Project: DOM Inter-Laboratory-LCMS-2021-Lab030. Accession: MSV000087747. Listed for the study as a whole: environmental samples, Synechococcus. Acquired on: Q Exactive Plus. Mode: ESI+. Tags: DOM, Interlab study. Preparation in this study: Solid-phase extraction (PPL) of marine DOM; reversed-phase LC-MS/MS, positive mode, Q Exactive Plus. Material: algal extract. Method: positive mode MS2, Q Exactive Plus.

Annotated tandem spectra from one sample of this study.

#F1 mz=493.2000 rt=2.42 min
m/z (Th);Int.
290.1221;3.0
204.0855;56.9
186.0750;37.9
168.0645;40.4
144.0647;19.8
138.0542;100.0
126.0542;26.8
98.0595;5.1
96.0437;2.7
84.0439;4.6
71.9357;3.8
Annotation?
Fragments: 204.0855 C8H14NO5+, 186.0750 C8H12NO4+, 168.0645 C8H10NO3+, 138.0542 C7H8NO2+. C20H33N2O12+; most likely C20H32N2O12 as [M+H]+. No structure assigned. Confidence 0.93.

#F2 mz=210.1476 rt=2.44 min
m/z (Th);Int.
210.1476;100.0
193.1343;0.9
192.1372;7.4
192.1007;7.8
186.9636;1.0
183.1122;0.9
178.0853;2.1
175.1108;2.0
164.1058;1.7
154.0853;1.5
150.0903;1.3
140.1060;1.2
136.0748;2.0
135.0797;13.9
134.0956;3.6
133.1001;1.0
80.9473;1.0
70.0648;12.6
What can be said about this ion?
Peaks explained: 192.1372 C12H18NO+, 135.0797 C9H11O+, 70.0648 C4H8N+. Ion formula C12H20NO2+; adduct and structure open. Confidence 0.99.

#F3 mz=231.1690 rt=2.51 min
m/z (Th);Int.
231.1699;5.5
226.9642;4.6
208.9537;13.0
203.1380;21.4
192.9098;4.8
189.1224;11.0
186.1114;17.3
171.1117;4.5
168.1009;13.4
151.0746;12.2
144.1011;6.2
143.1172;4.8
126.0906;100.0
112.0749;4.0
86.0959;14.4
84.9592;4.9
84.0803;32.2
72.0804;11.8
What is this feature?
C11H23N2O3+; most likely C11H22N2O3 as [M+H]+. No structure assigned. Confidence 0.84.

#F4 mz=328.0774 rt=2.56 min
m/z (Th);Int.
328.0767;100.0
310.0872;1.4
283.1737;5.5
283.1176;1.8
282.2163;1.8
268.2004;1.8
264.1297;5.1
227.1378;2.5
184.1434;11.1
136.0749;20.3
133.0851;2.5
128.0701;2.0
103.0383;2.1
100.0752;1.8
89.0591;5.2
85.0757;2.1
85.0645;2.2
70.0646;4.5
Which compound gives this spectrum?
Ion formula C12H19KNO7+; adduct and structure open. Another ion of the same compound would help confirm this. Confidence 0.92.

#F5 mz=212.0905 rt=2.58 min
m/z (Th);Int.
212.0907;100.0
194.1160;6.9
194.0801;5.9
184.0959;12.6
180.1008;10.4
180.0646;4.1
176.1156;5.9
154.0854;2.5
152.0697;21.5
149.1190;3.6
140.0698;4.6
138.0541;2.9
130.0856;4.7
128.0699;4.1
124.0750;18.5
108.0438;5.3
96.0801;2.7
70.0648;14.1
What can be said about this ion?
Ion formula C10H14NO4+; adduct and structure open. Confidence 0.98.

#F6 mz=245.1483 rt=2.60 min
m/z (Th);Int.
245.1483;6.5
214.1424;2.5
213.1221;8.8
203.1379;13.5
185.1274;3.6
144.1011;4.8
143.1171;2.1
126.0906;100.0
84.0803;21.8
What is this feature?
Fragment formulas: 213.1221 C10H17N2O3+, 203.1379 C9H19N2O3+, 144.1011 C7H14NO2+, 126.0906 C7H12NO+, 84.0803 C5H10N+. C11H21N2O4+; most likely C11H20N2O4 as [M+H]+. No structure assigned. Likely class: Carboxylic acids and derivatives. Confidence 0.90.
Structure candidates for C11H20N2O4 [M+H]+, most likely first: methyl (2S)-2,6-diacetamidohexanoate, COC(=O)C(CCCCNC(C)=O)NC(C)=O (in silico) 0.15 | none of these 0.85

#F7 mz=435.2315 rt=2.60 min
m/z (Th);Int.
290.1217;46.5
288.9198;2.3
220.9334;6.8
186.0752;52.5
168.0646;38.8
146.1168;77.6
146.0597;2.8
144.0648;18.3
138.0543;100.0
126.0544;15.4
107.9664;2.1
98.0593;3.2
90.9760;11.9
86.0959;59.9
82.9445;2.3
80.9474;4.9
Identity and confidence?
C19H35N2O9+; most likely C19H34N2O9 as [M+H]+. No structure assigned. Confidence 0.95.

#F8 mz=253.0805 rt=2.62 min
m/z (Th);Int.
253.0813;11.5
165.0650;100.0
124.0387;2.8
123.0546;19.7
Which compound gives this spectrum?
Ion formula C11H13N2O5+; adduct and structure open. Confidence 0.94.
